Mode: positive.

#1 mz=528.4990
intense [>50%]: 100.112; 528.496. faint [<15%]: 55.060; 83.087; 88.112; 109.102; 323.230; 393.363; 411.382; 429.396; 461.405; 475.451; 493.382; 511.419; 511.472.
Level 4: C32H66NO4+. Elutes at 4.6 min.
Peak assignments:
  528.496 = C32H66NO4+ (precursor)
  511.472 = C32H63O4+ (NH3 lost)
  429.396 = C26H53O4+ (C6H13N lost)
  411.382 = C26H51O3+
  109.102 = C8H13+

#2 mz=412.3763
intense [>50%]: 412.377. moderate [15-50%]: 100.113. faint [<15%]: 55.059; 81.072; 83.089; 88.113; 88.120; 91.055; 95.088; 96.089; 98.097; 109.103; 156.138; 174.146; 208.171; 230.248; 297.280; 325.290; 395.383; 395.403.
Ion formula C25H50NO3+; adduct and structure open. (p = 0.98). Elutes at 5.2 min.
Peak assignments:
  412.377 = C25H50NO3+ (precursor)
  297.280 = C19H37O2+
  230.248 = C14H32NO+
  156.138 = C9H18NO+
  100.113 = C6H14N+
  98.097 = C6H12N+
  88.113 = C5H14N+

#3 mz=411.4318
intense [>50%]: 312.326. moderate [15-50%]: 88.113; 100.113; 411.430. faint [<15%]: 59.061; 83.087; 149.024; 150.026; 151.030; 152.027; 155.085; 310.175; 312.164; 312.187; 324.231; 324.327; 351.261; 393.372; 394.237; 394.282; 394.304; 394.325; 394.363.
Ion formula C26H55N2O+; adduct and structure open. (p = 0.94). Elutes at 4.3 min.
Peak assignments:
  411.430 = C26H55N2O+ (precursor)
  324.327 = C21H42NO+ (C5H13N lost)
  312.326 = C20H42NO+ (C6H13N lost)
  100.113 = C6H14N+
  88.113 = C5H14N+

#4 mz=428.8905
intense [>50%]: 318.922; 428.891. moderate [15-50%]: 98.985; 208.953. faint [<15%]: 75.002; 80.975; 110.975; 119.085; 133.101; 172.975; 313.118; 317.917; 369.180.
Ion formula C9H16Cl6O4P+; adduct and structure open. Likely class: Organic phosphoric acids and derivatives. (p = 1.00). Elutes at 0.8 min.
Peak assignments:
  428.891 = C9H16Cl6O4P+ (precursor)
  208.953 = C3H8Cl2O4P+

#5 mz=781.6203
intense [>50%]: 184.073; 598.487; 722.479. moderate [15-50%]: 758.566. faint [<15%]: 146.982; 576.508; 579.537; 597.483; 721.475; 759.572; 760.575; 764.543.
[M+H]+ of SM 40:4;O2, C45H85N2O6P. (p = 0.97). Elutes at 6.2 min.
Peak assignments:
  184.073 = C5H15NO4P+

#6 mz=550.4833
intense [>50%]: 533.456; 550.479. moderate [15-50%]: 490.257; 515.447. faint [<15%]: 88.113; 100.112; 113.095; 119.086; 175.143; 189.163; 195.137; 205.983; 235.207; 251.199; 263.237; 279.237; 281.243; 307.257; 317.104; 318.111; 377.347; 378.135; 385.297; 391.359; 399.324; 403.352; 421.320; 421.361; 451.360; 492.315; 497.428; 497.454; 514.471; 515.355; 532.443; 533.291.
C34H64NO4+; most likely C34H60O4 as [M+NH4]+. No structure assigned. Likely class: Fatty Acyls. (p = 0.90). Elutes at 3.9 min.
Peak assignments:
  550.479 = C34H64NO4+ (precursor)
  533.456 = C34H61O4+ (NH3 lost)
  515.447 = C34H59O3+ (H2O + NH3 lost)
  497.454 = C31H61O4+ (C3H3N lost)
  235.207 = C16H27O+

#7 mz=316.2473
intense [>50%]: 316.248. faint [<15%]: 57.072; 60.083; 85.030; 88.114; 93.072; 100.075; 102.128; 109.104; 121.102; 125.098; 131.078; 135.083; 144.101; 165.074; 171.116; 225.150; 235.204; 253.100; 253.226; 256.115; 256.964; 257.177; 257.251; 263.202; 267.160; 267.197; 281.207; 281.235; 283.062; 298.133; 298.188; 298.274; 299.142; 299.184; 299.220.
Lipid: CAR 10:0 (C17H33NO4, [M+H]+). Elutes at 0.5 min.
Peak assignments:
  316.248 = C17H34NO4+ (precursor)
  299.220 = C17H31O4+ (NH3 lost)
  267.197 = C16H27O3+ (CH7NO lost)
  263.202 = C17H27O2+ (2 H2O + NH3 lost)
  257.177 = C14H25O4+ (C3H9N lost)
  171.116 = C13H15+
  144.101 = C7H14NO2+
  121.102 = C9H13+
  100.075 = C5H10NO+

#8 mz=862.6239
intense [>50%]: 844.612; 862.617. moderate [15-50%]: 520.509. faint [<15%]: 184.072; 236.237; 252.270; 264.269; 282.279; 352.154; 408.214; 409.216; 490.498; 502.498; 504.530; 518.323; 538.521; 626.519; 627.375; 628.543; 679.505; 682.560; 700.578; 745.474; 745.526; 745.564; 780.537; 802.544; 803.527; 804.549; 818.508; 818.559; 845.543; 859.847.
C46H88NO13+ fits the precursor and fragments; [M+H]+ of C46H87NO13. Structure not assigned. Elutes at 5.9 min.
Peak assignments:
  862.617 = C46H88NO13+ (precursor)
  844.612 = C46H86NO12+ (H2O lost)
  804.549 = C42H78NO13+ (C4H10 lost)
  682.560 = C40H76NO7+
  538.521 = C34H68NO3+
  520.509 = C34H66NO2+
  502.498 = C34H64NO+
  264.269 = C18H34N+

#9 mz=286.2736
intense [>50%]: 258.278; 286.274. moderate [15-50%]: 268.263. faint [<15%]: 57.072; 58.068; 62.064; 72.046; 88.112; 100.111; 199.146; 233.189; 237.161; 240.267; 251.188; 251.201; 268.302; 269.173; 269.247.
C17H36NO2+; most likely C17H35NO2 as [M+H]+. No structure assigned. (p = 0.93). Elutes at 1.9 min.
Peak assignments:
  286.274 = C17H36NO2+ (precursor)
  268.263 = C17H34NO+ (H2O lost)
  258.278 = C16H36NO+ (CO lost)
  240.267 = C16H34N+ (CH2O2 lost)

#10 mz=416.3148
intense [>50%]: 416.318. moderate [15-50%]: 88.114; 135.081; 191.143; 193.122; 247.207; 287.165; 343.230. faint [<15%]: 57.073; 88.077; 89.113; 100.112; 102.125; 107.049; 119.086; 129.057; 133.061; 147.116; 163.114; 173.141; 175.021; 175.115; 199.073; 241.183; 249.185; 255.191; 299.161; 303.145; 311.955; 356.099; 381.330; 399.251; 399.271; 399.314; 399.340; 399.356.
Ion formula C26H42NO3+; adduct and structure open. Likely class: Benzene and substituted derivatives. (p = 0.93). Elutes at 4.3 min.
Peak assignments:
  416.318 = C26H42NO3+ (precursor)
  343.230 = C22H31O3+ (C4H11N lost)
  287.165 = C18H23O3+
  249.185 = C16H25O2+
  247.207 = C17H27O+
  193.122 = C12H17O2+
  191.143 = C13H19O+
  147.116 = C11H15+
  135.081 = C9H11O+
  119.086 = C9H11+
  107.049 = C7H7O+

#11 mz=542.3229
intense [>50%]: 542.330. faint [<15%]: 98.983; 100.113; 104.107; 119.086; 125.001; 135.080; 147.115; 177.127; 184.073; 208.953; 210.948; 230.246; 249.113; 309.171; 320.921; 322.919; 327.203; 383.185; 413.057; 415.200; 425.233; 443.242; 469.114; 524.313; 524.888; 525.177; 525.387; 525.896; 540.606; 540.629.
Lipid: LPC 20:5 (C28H48NO7P, [M+H]+). Elutes at 1.0 min.
Peak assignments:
  542.330 = C28H49NO7P+ (precursor)
  524.313 = C28H47NO6P+ (H2O lost)
  249.113 = C14H17O4+
  184.073 = C5H15NO4P+
  177.127 = C12H17O+
  135.080 = C9H11O+
  125.001 = C2H6O4P+
  119.086 = C9H11+
  104.107 = C5H14NO+
  100.113 = C6H14N+
  98.983 = H4O4P+

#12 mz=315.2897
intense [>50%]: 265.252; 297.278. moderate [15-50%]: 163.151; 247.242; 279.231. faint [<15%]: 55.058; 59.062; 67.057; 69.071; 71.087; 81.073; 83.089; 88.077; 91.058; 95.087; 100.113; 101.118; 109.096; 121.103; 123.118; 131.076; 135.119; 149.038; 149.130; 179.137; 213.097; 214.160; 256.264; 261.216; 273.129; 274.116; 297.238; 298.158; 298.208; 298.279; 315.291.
Ion formula C19H39O3+; adduct and structure open. Another ion of the same compound would help confirm this. (p = 0.95). Elutes at 2.5 min.
Peak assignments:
  315.291 = C19H39O3+ (precursor)
  297.278 = C19H37O2+ (H2O lost)
  265.252 = C18H33O+ (CH6O2 lost)
  247.242 = C18H31+ (CH8O3 lost)
  123.118 = C9H15+
  71.087 = C5H11+
  69.071 = C5H9+

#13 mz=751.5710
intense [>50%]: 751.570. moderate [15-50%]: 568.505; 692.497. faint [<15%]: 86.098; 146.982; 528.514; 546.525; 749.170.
Ion formula C41H81N2NaO6P+; adduct and structure open. (p = 0.98). Elutes at 6.0 min.
Peak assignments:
  751.570 = C41H81N2NaO6P+ (precursor)
  692.497 = C38H72NNaO6P+ (C3H9N lost)

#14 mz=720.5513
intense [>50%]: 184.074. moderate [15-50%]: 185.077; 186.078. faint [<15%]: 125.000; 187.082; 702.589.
Fragments are those of a phosphatidylcholine. Mass fits PC 31:0, C39H78NO8P, as [M+H]+. Elutes at 6.1 min.
Peak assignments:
  184.074 = C5H15NO4P+

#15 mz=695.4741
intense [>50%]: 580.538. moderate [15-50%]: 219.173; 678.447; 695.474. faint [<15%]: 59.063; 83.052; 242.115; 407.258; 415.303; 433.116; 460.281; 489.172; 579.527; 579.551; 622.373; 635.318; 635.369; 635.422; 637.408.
Level 4: C40H68N2NaO4S+. Elutes at 4.0 min.
Peak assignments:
  695.474 = C40H68N2NaO4S+ (precursor)
  242.115 = C13H17NNaO2+
  219.173 = C13H24NaO+

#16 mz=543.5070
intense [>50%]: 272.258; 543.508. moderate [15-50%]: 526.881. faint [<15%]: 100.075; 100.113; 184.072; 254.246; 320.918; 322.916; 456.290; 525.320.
Ion formula C32H67N2O4+; adduct and structure open. (p = 0.92). Elutes at 1.0 min.
Peak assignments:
  543.508 = C32H67N2O4+ (precursor)
  272.258 = C16H34NO2+

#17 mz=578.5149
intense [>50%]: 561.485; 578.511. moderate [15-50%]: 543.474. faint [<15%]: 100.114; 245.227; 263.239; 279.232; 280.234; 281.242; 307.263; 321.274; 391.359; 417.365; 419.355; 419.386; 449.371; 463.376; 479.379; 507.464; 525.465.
C36H68NO4+; most likely C36H64O4 as [M+NH4]+. No structure assigned. (p = 0.87). Elutes at 4.4 min.
Peak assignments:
  578.511 = C36H68NO4+ (precursor)
  561.485 = C36H65O4+ (NH3 lost)
  543.474 = C36H63O3+ (H2O + NH3 lost)
  525.465 = C36H61O2+ (2 H2O + NH3 lost)
Structure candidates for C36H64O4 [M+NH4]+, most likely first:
  CCCCCCC1C=CC(CCCCCCCC(=O)O)C(C=CCCCCCCCC(=O)O)C1CCCCCC (0.30)
  CCCCCC=CCC1C(CCCCCC)C=CC(CCCCCCCC(=O)O)C1CCCCCCCC(=O)O (0.13)
  CCCCCC1C=CC(CCCCCCCCC(=O)O)C(C=CCCCCCCCCC(=O)O)C1CCCCC (0.09)
  none of these (0.48)

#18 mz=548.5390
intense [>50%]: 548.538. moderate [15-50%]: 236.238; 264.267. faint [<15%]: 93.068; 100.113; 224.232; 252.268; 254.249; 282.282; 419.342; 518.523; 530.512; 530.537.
Ion formula C36H70NO2+; adduct and structure open. Likely class: Sphingolipids. (p = 1.00). Elutes at 7.4 min.
Peak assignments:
  548.538 = C36H70NO2+ (precursor)
  264.267 = C18H34N+
  254.249 = C16H32NO+
  252.268 = C17H34N+
  236.238 = C16H30N+

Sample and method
Source: Homo sapiens
Material: plasma
Clinical group: scleroderma with PAH
Method: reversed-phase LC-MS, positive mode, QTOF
Treatment: rest
Data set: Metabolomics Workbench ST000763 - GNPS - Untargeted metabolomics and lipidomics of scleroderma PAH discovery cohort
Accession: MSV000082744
